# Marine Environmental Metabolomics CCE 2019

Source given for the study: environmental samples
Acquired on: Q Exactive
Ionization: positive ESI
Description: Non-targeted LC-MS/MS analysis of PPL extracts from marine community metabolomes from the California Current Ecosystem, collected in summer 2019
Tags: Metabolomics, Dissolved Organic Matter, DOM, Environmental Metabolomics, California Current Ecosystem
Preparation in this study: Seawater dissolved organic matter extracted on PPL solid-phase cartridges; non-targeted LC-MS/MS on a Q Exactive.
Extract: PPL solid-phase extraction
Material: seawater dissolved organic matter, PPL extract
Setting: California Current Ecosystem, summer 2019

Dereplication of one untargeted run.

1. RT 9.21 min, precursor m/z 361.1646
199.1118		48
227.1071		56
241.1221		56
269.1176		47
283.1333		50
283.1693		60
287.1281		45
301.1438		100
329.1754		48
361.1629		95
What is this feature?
Unknown.

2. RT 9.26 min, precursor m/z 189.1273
105.0702		12 <C8H9+ (loss of C5H8O)>
119.0857		23 <C9H11+ (loss of C4H6O)>
121.1013		21 <C9H13+ (loss of C4H4O)>
133.1013		26 <C10H13+ (loss of C3H4O)>
147.0803		10 <C10H11O+ (loss of C3H6)>
161.0961		9 <C11H13O+ (loss of C2H4)>
161.1325		16 <C12H17+ (loss of CO)>
171.1169		9 <C13H15+ (loss of H2O)>
174.1040		10 <C12H14O+•>
189.1273		100 <precursor>
Identity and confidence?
Ion formula C13H17O+; adduct and structure open.

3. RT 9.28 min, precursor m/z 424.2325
255.1375		45
269.1522		42
297.1488		48 <C19H21O3+ (loss of C3H13NO4)>
315.1593		49 <C19H23O4+ (loss of C3H11NO3)>
329.1751		71 <C20H25O4+ (loss of C2H9NO3)>
347.1859		47 <C20H27O5+ (loss of C2H7NO2)>
357.1699		61 <C21H25O5+ (loss of CH9NO2)>
375.1807		100 <C21H27O6+ (loss of CH7NO)>
389.1929		53
407.2069		45 <C22H31O7+ (loss of NH3)>
What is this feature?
Ion C22H34NO7+, likely [M+NH4]+ of C22H30O7; structure open.

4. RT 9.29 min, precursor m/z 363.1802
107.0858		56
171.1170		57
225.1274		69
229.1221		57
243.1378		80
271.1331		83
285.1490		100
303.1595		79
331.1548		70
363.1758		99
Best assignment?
No annotation.

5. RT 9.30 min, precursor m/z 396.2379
135.1168		14 <C10H15+>
153.0909		16 <C9H13O2+>
209.1535		27 <C13H21O2+ (loss of C8H13NO4)>
273.1845		23 <C18H25O2+ (loss of C3H9NO4)>
291.1953		23 <C18H27O3+ (loss of C3H7NO3)>
301.1790		28
305.1382		49
319.1903		17 <C19H27O4+ (loss of C2H7NO2)>
347.1852		100 <C20H27O5+ (loss of CH7NO)>
379.2123		40 <C21H31O6+ (loss of NH3)>
Identity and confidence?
Ion C21H34NO6+, likely [M+NH4]+ of C21H30O6; structure open.

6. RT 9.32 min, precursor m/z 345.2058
81.0705		16 <C6H9+>
107.0859		17 <C8H11+>
211.1117		19 <C15H15O+ (loss of C6H14O3)>
225.1277		18 <C16H17O+ (loss of C5H12O3)>
239.1064		18
253.1581		17
285.1487		18 <C18H21O3+ (loss of C3H8O)>
313.1800		26 <C20H25O3+ (loss of CH4O)>
327.1956		16 <C21H27O3+ (loss of H2O)>
345.2063		100 <precursor>
Best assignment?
Ion formula C21H29O4+; adduct and structure open.

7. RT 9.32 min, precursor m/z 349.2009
211.1115		77
229.1225		95 <C15H17O2+ (loss of C5H12O3)>
257.1531		73 <C17H21O2+ (loss of C3H8O3)>
271.1333		75 <C17H19O3+ (loss of C3H10O2)>
271.1694		66 <C18H23O2+ (loss of C2H6O3)>
289.1441		96 <C17H21O4+ (loss of C3H8O)>
317.1384		70
317.1752		72 <C19H25O4+ (loss of CH4O)>
331.1905		82 <C20H27O4+ (loss of H2O)>
349.2019		100 <precursor>
Best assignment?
Ion formula C20H29O5+; adduct and structure open.

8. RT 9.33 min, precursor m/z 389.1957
171.1169		43 <C13H15+>
197.0963		47 <C14H13O+ (loss of C8H16O5)>
269.1539		45 <C18H21O2+ (loss of C4H8O4)>
283.1692		52 <C19H23O2+ (loss of C3H6O4)>
297.1484		44 <C19H21O3+ (loss of C3H8O3)>
311.1644		55 <C20H23O3+ (loss of C2H6O3)>
329.1750		45 <C20H25O4+ (loss of C2H4O2)>
357.1716		46 <C21H25O5+ (loss of CH4O)>
371.1829		45
389.1952		100 <precursor>
What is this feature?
Ion formula C22H29O6+; adduct and structure open.
